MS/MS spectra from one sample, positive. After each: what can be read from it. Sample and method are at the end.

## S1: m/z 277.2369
107.070 ... 5.7 <C4H11O3+>, 133.086 ... 59.3, 151.096 ... 100.0 <C6H15O4+>, 221.117 ... 19.0
Assignment: Likely formula C15H32O4 ([M+H]+, ion C15H33O4+). Class: Organooxygen compounds. Elutes at 5.7 min.
Structure candidates for C15H32O4 [M+H]+, most likely first: 2-[2-(2-nonoxyethoxy)ethoxy]ethanol, CCCCCCCCCOCCOCCOCCO 0.38; other 0.62

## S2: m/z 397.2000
101.023 ... 6.0 <C4H5O3+>, 107.085 ... 4.9 <C8H11+>, 119.085 ... 100.0 <C9H11+>, 133.065 ... 13.1 <C9H9O+>, 135.080 ... 27.3 <C9H11O+>, 199.112 ... 5.1 <C14H15O+>, 207.102 ... 18.1 <C12H15O3+>
Assignment: Tentative composition C24H29O5+. Elutes at 5.7 min.

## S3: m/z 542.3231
104.107 ... 33.1 <C5H14NO+>, 184.073 ... 100.0 <C5H15NO4P+>, 524.314 ... 7.7 <C28H47NO6P+ (H2O lost)>, 542.325 ... 11.3 <C28H49NO7P+ precursor>
Assignment: [M+H]+ of LPC 20:5, C28H48NO7P (rule-based lipid annotation). The chain is known only by its carbons and double bonds. Elutes at 5.7 min.

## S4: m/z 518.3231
104.107 ... 39.7 <C5H14NO+>, 184.073 ... 100.0 <C5H15NO4P+>, 500.313 ... 10.7 <C26H47NO6P+ (H2O lost)>, 518.324 ... 20.2 <C26H49NO7P+ precursor>
Assignment: Lipid: LPC 18:3 (C26H48NO7P, [M+H]+). Double-bond position and branching are not determined. Elutes at 6.0 min.

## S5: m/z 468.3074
104.107 ... 45.7 <C5H14NO+>, 184.073 ... 100.0 <C5H15NO4P+>, 285.242 ... 4.7 <C17H33O3+>, 450.298 ... 13.0 <C22H45NO6P+ (H2O lost)>, 468.308 ... 29.4 <C22H47NO7P+ precursor>
Assignment: Level 3: LPC 14:0 | C22H46NO7P | [M+H]+. Elutes at 6.1 min.

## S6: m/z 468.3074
104.097 ... 15.1, 184.072 ... 33.2 <C9H12O4+•>, 450.296 ... 100.0 <C22H45NO6P+ (H2O lost)>
Assignment: Ion formula C22H47NO7P+; adduct and structure open. Class: Glycerophospholipids. Elutes at 6.1 min.

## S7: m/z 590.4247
104.107 ... 37.2, 121.065 ... 27.5 <C8H9O+>, 133.086 ... 100.0, 146.982 ... 9.4, 147.081 ... 14.2 <C10H11O+>, 149.096 ... 6.6 <C10H13O+>, 165.091 ... 34.7 <C10H13O2+>, 177.112 ... 25.4, 191.107 ... 5.7 <C12H15O2+>, 209.117 ... 15.3 <C12H17O3+>, 247.206 ... 52.8 <C17H27O+>, 273.221 ... 6.3 <C19H29O+>, 291.232 ... 90.1 <C19H31O2+>, 292.235 ... 6.5, 335.258 ... 6.3, 447.259 ... 7.0 <C22H39O9+>, 531.248 ... 88.5, 532.251 ... 15.1
Assignment: Ion formula C31H60NO9+; adduct and structure open. Class: Phenol ethers. Elutes at 6.4 min.

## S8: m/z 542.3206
104.107 ... 41.8 <C5H14NO+>, 483.248 ... 100.0 <C23H41NaO7P+ (C3H9N lost)>, 542.322 ... 25.0 <C26H50NNaO7P+ precursor>
Assignment: Likely formula C26H50NO7P ([M+Na]+, ion C26H50NNaO7P+). Class: Glycerophospholipids. Elutes at 6.7 min.

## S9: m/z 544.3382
104.107 ... 50.3 <C5H14NO+>, 184.073 ... 100.0 <C5H15NO4P+>, 484.251 ... 12.9, 485.254 ... 11.1, 526.329 ... 9.3 <C28H49NO6P+ (H2O lost)>, 544.339 ... 16.3 <C28H51NO7P+ precursor>
Assignment: Fragments are those of a lysophosphatidylcholine. Mass fits LPC 20:4, C28H50NO7P, as [M+H]+. Elutes at 6.8 min.

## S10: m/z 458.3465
121.065 ... 75.1 <C8H9O+>, 133.086 ... 91.5, 147.080 ... 12.3 <C10H11O+>, 149.096 ... 5.8 <C10H13O+>, 165.091 ... 87.3 <C10H13O2+>, 177.112 ... 16.9, 209.117 ... 39.3 <C12H17O3+>, 227.128 ... 10.2 <C12H19O4+>, 247.206 ... 34.4 <C17H27O+>, 271.153 ... 8.7 <C14H23O5+>, 291.232 ... 52.0, 315.180 ... 100.0 <C16H27O6+>, 337.274 ... 7.4 <C21H37O3+>, 441.321 ... 7.2 <C25H45O6+ (NH3 lost)>
Assignment: Likely formula C25H44O6 ([M+NH4]+, ion C25H48NO6+). Class: Benzene and substituted derivatives. Elutes at 6.9 min.
Structure candidates for C25H44O6 [M+NH4]+, most likely first: CCCCCCC(C)(C)c1ccc(OCCOCCOCCOCCOCCO)cc1 0.43; CCCCCCCCCc1ccc(OCCOCCOCCOCCOCCO)cc1 0.11; CCCCCC(C)(CC)c1ccc(OCCOCCOCCOCCOCCO)cc1 0.04; CCC(C)CCC(CC)c1ccc(OCCOCCOCCOCCOCCO)cc1 0.04; other 0.38

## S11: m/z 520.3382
104.107 ... 46.8 <C5H14NO+>, 184.073 ... 100.0 <C5H15NO4P+>, 502.329 ... 11.3 <C26H49NO6P+ (H2O lost)>, 520.340 ... 24.0 <C26H51NO7P+ precursor>
Assignment: Fragments are those of a lysophosphatidylcholine. Mass fits LPC 18:2, C26H50NO7P, as [M+H]+. Elutes at 6.9 min.

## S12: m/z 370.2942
121.065 ... 64.0 <C8H9O+>, 133.086 ... 26.2, 139.075 ... 7.5 <C8H11O2+>, 147.080 ... 4.8 <C10H11O+>, 165.091 ... 76.1 <C10H13O2+>, 183.101 ... 4.1 <C10H15O3+>, 209.117 ... 8.0, 227.127 ... 100.0 <C12H19O4+>, 310.204 ... 9.7, 335.293 ... 5.9
Assignment: Likely formula C21H36O4 ([M+NH4]+, ion C21H40NO4+). Class: Phenol ethers. Elutes at 7.0 min.
Structure candidates for C21H36O4 [M+NH4]+, most likely first: CCCCCCC(C)(C)c1ccc(OCCOCCOCCO)cc1 0.29; other 0.71

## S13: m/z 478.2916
337.274 ... 32.6 <C21H37O3+>, 419.247 ... 36.1, 460.219 ... 100.0
Assignment: [M+H]+ of LPE 18:2, C23H44NO7P (rule-based lipid annotation). Elutes at 7.1 min.

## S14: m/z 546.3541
104.107 ... 46.4 <C5H14NO+>, 184.073 ... 100.0 <C5H15NO4P+>, 528.345 ... 11.5 <C28H51NO6P+ (H2O lost)>, 546.356 ... 21.3 <C28H53NO7P+ precursor>
Assignment: Fragments are those of a lysophosphatidylcholine. Mass fits LPC 20:3, C28H52NO7P, as [M+H]+. Elutes at 7.2 min.

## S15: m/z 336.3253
95.085 ... 18.6 <C7H11+>, 97.101 ... 12.5 <C7H13+>, 109.101 ... 17.5 <C8H13+>, 111.117 ... 7.3 <C8H15+>, 114.091 ... 8.2 <C6H12NO+>, 121.101 ... 9.4 <C9H13+>, 123.117 ... 12.9 <C9H15+>, 128.107 ... 8.4 <C7H14NO+>, 135.117 ... 10.4 <C10H15+>, 137.133 ... 7.6 <C10H17+>, 142.123 ... 7.2 <C8H16NO+>, 147.117 ... 7.9 <C11H15+>, 149.133 ... 8.3 <C11H17+>, 161.133 ... 8.6 <C12H17+>, 175.148 ... 7.2 <C13H19+>, 301.289 ... 59.4 <C22H37+ (H2O + NH3 lost)>, 319.300 ... 100.0 <C22H39O+ (NH3 lost)>, 336.326 ... 83.3 <C22H42NO+ precursor>
Assignment: Ion formula C22H42NO+; adduct and structure open. Elutes at 7.2 min.

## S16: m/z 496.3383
104.107 ... 46.6 <C5H14NO+>, 184.073 ... 100.0 <C5H15NO4P+>, 313.274 ... 4.4 <C19H37O3+>, 478.330 ... 12.4 <C24H49NO6P+ (H2O lost)>, 496.340 ... 28.2 <C24H51NO7P+ precursor>
Assignment: LPC 16:0, C24H50NO7P, [M+H]+; lysophosphatidylcholine by its class-specific fragments. The spectrum gives chain length, not branching or attachment site. Elutes at 7.3 min.

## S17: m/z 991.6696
104.107 ... 56.1 <C5H14NO+>, 184.074 ... 94.1 <C5H15NO4P+>, 185.077 ... 4.0, 478.330 ... 19.2, 479.333 ... 4.4, 496.341 ... 100.0, 497.344 ... 24.2
Assignment: Ion formula C48H101N2O14P2+; adduct and structure open. Class: Glycerophospholipids. Elutes at 7.4 min.

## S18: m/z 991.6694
104.107 ... 52.6 <C5H14NO+>, 184.073 ... 85.3 <C5H15NO4P+>, 478.329 ... 17.1, 496.339 ... 100.0 <C24H51NO7P+>
Assignment: Ion formula C48H101N2O14P2+; adduct and structure open. Class: Glycerophospholipids. Elutes at 7.6 min.

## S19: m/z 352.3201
95.085 ... 27.9 <C7H11+>, 97.101 ... 5.6 <C7H13+>, 109.101 ... 30.4 <C8H13+>, 121.101 ... 4.5 <C9H13+>, 123.117 ... 23.8 <C9H15+>, 127.112 ... 11.0 <C8H15O+>, 135.117 ... 4.6 <C10H15+>, 137.133 ... 10.4 <C10H17+>, 151.148 ... 4.6 <C11H19+>, 175.148 ... 6.1 <C13H19+>, 193.159 ... 5.5 <C13H21O+>, 209.190 ... 8.8 <C14H25O+>, 265.216 ... 5.5 <C17H29O2+ (C5H13N lost)>, 289.289 ... 4.1 <C21H37+ (CH5NO2 lost)>, 299.273 ... 5.7 <C22H35+ (2 H2O + NH3 lost)>, 317.284 ... 18.7 <C22H37O+ (H2O + NH3 lost)>, 335.294 ... 100.0 <C22H39O2+ (NH3 lost)>, 352.321 ... 9.0 <C22H42NO2+ precursor>
Assignment: Ion formula C22H42NO2+; adduct and structure open. Elutes at 7.6 min.

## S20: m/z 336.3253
95.085 ... 23.4 <C7H11+>, 97.101 ... 12.9 <C7H13+>, 109.101 ... 21.4 <C8H13+>, 111.117 ... 8.0 <C8H15+>, 114.091 ... 9.6 <C6H12NO+>, 121.101 ... 10.5 <C9H13+>, 123.117 ... 17.2 <C9H15+>, 128.107 ... 8.8 <C7H14NO+>, 135.117 ... 12.2 <C10H15+>, 137.132 ... 9.2 <C10H17+>, 142.123 ... 7.8 <C8H16NO+>, 147.117 ... 8.6 <C11H15+>, 149.132 ... 8.9 <C11H17+>, 161.132 ... 9.1 <C12H17+>, 175.148 ... 7.6 <C13H19+>, 301.289 ... 60.7 <C22H37+ (H2O + NH3 lost)>, 319.299 ... 100.0 <C22H39O+ (NH3 lost)>, 336.325 ... 91.5 <C22H42NO+ precursor>
Assignment: Ion formula C22H42NO+; adduct and structure open. Elutes at 7.7 min.

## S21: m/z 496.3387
104.107 ... 46.3 <C5H14NO+>, 184.073 ... 100.0 <C5H15NO4P+>, 313.274 ... 4.1 <C19H37O3+>, 478.329 ... 11.5 <C24H49NO6P+ (H2O lost)>, 496.340 ... 27.0 <C24H51NO7P+ precursor>
Assignment: Fragments are those of a lysophosphatidylcholine. Mass fits LPC 16:0, C24H50NO7P, as [M+H]+. Elutes at 7.7 min.

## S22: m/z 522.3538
104.107 ... 45.7 <C5H14NO+>, 184.073 ... 100.0 <C5H15NO4P+>, 504.345 ... 12.4 <C26H51NO6P+ (H2O lost)>, 522.355 ... 25.6 <C26H53NO7P+ precursor>
Assignment: Level 3: LPC 18:1 | C26H52NO7P | [M+H]+. Double-bond position and branching are not determined. Elutes at 7.8 min.

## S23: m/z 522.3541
104.107 ... 46.8 <C5H14NO+>, 184.073 ... 100.0 <C5H15NO4P+>, 504.345 ... 11.7 <C26H51NO6P+ (H2O lost)>, 522.355 ... 23.9 <C26H53NO7P+ precursor>
Assignment: LPC 18:1, C26H52NO7P, [M+H]+; lysophosphatidylcholine by its class-specific fragments. Elutes at 8.0 min.

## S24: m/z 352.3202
95.085 ... 29.4 <C7H11+>, 97.101 ... 5.3 <C7H13+>, 109.101 ... 29.6 <C8H13+>, 121.101 ... 4.4 <C9H13+>, 123.117 ... 24.6 <C9H15+>, 127.112 ... 10.7 <C8H15O+>, 135.117 ... 4.7 <C10H15+>, 137.132 ... 10.7 <C10H17+>, 151.148 ... 4.9 <C11H19+>, 175.148 ... 6.0 <C13H19+>, 193.159 ... 5.3 <C13H21O+>, 209.190 ... 9.0 <C14H25O+>, 265.216 ... 5.3 <C17H29O2+ (C5H13N lost)>, 299.273 ... 6.1 <C22H35+ (2 H2O + NH3 lost)>, 307.299 ... 5.2 <C21H39O+ (CH3NO lost)>, 317.284 ... 20.3 <C22H37O+ (H2O + NH3 lost)>, 335.294 ... 100.0 <C22H39O2+ (NH3 lost)>
Assignment: Ion formula C22H42NO2+; adduct and structure open. Elutes at 8.2 min.

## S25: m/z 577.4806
95.085 ... 5.2 <C7H11+>, 97.101 ... 3.8 <C7H13+>, 121.101 ... 7.1 <C9H13+>, 139.112 ... 11.9 <C9H15O+>, 185.117 ... 9.4 <C10H17O3+>, 263.237 ... 4.3 <C18H31O+>, 279.232 ... 14.9 <C18H31O2+>, 357.351 ... 4.4 <C26H45+>, 375.362 ... 4.9 <C26H47O+>, 391.357 ... 5.0 <C26H47O2+>, 415.356 ... 4.4 <C28H47O2+>, 433.368 ... 9.3 <C28H49O3+>, 513.467 ... 6.0 <C35H61O2+ (CH2O2 + H2O lost)>, 523.451 ... 12.0 <C36H59O2+ (3 H2O lost)>, 541.461 ... 45.7 <C36H61O3+ (2 H2O lost)>, 559.472 ... 62.5 <C36H63O4+ (H2O lost)>, 560.474 ... 4.7, 577.483 ... 100.0 <C36H65O5+ precursor>
Assignment: Ion formula C36H65O5+; adduct and structure open. Elutes at 8.2 min.

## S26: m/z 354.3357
95.085 ... 41.2 <C7H11+>, 97.101 ... 89.9 <C7H13+>, 109.101 ... 31.4 <C8H13+>, 111.117 ... 64.3 <C8H15+>, 123.117 ... 25.4 <C9H15+>, 125.132 ... 27.3 <C9H17+>, 135.117 ... 19.6 <C10H15+>, 137.133 ... 18.6 <C10H17+>, 147.117 ... 18.8 <C11H15+>, 149.132 ... 19.3 <C11H17+>, 155.143 ... 19.5 <C10H19O+>, 175.148 ... 20.9 <C13H19+>, 301.289 ... 45.3 <C22H37+ (2 H2O + NH3 lost)>, 309.315 ... 54.1 <C21H41O+ (CH3NO lost)>, 319.299 ... 100.0 <C22H39O+ (H2O + NH3 lost)>, 336.326 ... 23.7 <C22H42NO+ (H2O lost)>, 337.310 ... 66.5 <C22H41O2+ (NH3 lost)>, 354.337 ... 33.3 <C22H44NO2+ precursor>
Assignment: Likely formula C22H43NO2 ([M+H]+, ion C22H44NO2+). Elutes at 8.8 min.

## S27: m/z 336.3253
95.085 ... 17.5 <C7H11+>, 97.101 ... 12.4 <C7H13+>, 109.101 ... 17.7 <C8H13+>, 111.117 ... 7.6 <C8H15+>, 114.091 ... 8.9 <C6H12NO+>, 121.101 ... 9.0 <C9H13+>, 123.117 ... 12.4 <C9H15+>, 128.107 ... 8.9 <C7H14NO+>, 135.117 ... 10.2 <C10H15+>, 137.133 ... 7.5 <C10H17+>, 142.123 ... 7.7 <C8H16NO+>, 147.117 ... 6.9 <C11H15+>, 149.132 ... 7.9 <C11H17+>, 161.132 ... 7.6 <C12H17+>, 175.148 ... 7.0 <C13H19+>, 301.289 ... 55.9 <C22H37+ (H2O + NH3 lost)>, 319.299 ... 100.0 <C22H39O+ (NH3 lost)>, 336.326 ... 88.5 <C22H42NO+ precursor>
Assignment: Ion formula C22H42NO+; adduct and structure open. Elutes at 8.8 min.

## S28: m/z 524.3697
104.107 ... 47.4 <C5H14NO+>, 184.073 ... 100.0 <C5H15NO4P+>, 341.306 ... 4.0 <C21H41O3+>, 506.361 ... 12.4 <C26H53NO6P+ (H2O lost)>, 524.371 ... 26.9 <C26H55NO7P+ precursor>
Assignment: lysophosphatidylcholine; LPC 18:0; C26H54NO7P; [M+H]+. The spectrum gives chain length, not branching or attachment site. Elutes at 8.9 min.

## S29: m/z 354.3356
95.085 ... 32.0 <C7H11+>, 97.101 ... 80.1 <C7H13+>, 109.101 ... 28.0 <C8H13+>, 111.117 ... 57.4 <C8H15+>, 121.101 ... 16.5 <C9H13+>, 123.117 ... 24.1 <C9H15+>, 125.132 ... 19.3 <C9H17+>, 135.117 ... 18.0 <C10H15+>, 147.117 ... 16.8 <C11H15+>, 161.132 ... 18.0 <C12H17+>, 165.127 ... 16.6 <C11H17O+>, 175.148 ... 17.7 <C13H19+>, 301.289 ... 39.9 <C22H37+ (2 H2O + NH3 lost)>, 309.315 ... 29.3 <C21H41O+ (CH3NO lost)>, 319.299 ... 100.0 <C22H39O+ (H2O + NH3 lost)>, 336.326 ... 35.1 <C22H42NO+ (H2O lost)>, 337.310 ... 35.2 <C22H41O2+ (NH3 lost)>, 354.336 ... 33.7 <C22H44NO2+ precursor>
Assignment: Likely formula C22H43NO2 ([M+H]+, ion C22H44NO2+). Elutes at 8.9 min.

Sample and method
Source: Homo sapiens
This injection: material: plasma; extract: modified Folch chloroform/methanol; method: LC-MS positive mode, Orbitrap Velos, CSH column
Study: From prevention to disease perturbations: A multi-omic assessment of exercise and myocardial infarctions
